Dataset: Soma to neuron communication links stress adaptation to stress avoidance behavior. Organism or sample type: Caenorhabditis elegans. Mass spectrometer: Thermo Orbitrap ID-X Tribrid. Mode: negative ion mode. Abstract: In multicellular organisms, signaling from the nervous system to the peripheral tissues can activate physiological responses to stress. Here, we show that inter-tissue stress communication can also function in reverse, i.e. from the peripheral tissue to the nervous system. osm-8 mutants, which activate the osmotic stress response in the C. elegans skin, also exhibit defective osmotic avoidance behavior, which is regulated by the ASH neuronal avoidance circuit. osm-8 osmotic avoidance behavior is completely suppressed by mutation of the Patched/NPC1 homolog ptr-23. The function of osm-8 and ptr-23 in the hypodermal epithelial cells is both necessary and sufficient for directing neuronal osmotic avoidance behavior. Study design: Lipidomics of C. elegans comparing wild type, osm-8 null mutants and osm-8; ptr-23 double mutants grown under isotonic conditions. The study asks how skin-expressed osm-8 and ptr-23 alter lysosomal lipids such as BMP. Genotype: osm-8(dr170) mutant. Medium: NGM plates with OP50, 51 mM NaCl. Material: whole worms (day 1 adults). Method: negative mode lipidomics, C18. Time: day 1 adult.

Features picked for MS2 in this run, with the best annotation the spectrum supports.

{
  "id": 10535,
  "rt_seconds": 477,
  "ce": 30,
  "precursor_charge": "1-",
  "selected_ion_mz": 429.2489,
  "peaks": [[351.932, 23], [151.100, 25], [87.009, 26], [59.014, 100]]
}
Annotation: Composition C22H37O8-; not identified further.
Peaks:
59.014 = C2H3O2-
87.009 = C3H3O3-

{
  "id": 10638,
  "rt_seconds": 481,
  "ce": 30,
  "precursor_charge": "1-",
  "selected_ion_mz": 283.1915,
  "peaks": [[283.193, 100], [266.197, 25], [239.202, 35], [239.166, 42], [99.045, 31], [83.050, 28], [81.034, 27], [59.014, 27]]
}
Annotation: Composition C16H27O4-; not identified further.
Peaks:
59.014 = C2H3O2-
81.034 = C5H5O-
83.050 = C5H7O-
99.045 = C5H7O2-
239.166 = C14H23O3- (C2H4O lost)
239.202 = C15H27O2- (CO2 lost)
283.193 = C16H27O4- (precursor)

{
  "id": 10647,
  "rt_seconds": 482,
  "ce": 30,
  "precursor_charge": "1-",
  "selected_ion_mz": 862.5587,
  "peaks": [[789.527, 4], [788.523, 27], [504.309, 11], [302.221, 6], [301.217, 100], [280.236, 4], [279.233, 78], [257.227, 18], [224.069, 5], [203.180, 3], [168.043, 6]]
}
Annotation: Head-group and chain ions give phosphatidylcholine: PC 18:2_20:5, C46H78NO8P, [M+CH3COO]-. Double-bond positions are not determined.
Peaks:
168.043 = C4H11NO4P-
224.069 = C7H15NO5P-
257.227 = C19H29-
279.233 = C18H31O2-
301.217 = C20H29O2-
504.309 = C25H47NO7P-
788.523 = C45H75NO8P- (C3H6O2 lost)

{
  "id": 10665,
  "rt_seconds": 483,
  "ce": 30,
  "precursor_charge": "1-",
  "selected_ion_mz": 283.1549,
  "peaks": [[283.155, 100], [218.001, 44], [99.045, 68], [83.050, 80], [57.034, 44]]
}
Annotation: Composition C15H23O5-; not identified further.
Candidates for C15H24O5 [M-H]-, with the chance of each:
0.04 CC(C=O)C1CCC(C)C2CCC(C)(O)OOC12C=O
0.04 elgonene E, CC(=CCC(O)C(C)(O)C1CC=C(CO)CC1)C(=O)O
0.03 CC(=O)CCC1C(C)CCC2C(C)C(O)OOC12C=O
0.89 other
Peaks:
57.034 = C3H5O-
83.050 = C5H7O-
99.045 = C5H7O2-
283.155 = C15H23O5- (precursor)

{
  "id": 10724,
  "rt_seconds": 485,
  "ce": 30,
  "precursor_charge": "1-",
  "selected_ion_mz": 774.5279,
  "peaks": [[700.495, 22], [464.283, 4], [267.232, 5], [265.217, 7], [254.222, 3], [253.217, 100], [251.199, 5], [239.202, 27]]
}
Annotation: Lipid: PC 15:1_16:1 (C39H74NO8P, [M+CH3COO]-). Double-bond positions are not determined.
Peaks:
239.202 = C15H27O2-
253.217 = C16H29O2-
265.217 = C17H29O2-

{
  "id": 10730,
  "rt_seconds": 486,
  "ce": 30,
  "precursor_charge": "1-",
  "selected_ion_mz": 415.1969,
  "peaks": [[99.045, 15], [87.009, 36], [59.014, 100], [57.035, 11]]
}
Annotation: Composition C20H31O9-; not identified further.
Peaks:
57.035 = C3H5O-
59.014 = C2H3O2-
87.009 = C3H3O3-
99.045 = C5H7O2-

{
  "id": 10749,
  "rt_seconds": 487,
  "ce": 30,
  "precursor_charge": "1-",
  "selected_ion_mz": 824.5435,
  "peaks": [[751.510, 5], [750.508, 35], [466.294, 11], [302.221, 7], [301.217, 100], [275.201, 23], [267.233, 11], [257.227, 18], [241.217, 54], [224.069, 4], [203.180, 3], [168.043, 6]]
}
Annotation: [M+CH3COO]- of PC 15:0_20:5, C43H76NO8P (rule-based lipid annotation).
Peaks:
168.043 = C4H11NO4P-
224.069 = C7H15NO5P-
241.217 = C15H29O2-
257.227 = C19H29-
267.233 = C17H31O2-
275.201 = C18H27O2-
301.217 = C20H29O2-
466.294 = C22H45NO7P-
750.508 = C42H73NO8P- (C3H6O2 lost)

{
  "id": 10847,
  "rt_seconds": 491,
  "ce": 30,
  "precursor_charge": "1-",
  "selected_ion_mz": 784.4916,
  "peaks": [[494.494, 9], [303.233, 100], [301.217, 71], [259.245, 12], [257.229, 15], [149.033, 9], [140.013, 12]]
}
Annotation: Level 3: PE 20:4_20:5 | C45H72NO8P | [M-H]-.
Peaks:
140.013 = C2H7NO4P-
301.217 = C20H29O2-
303.233 = C20H31O2-
494.494 = C32H64NO2-
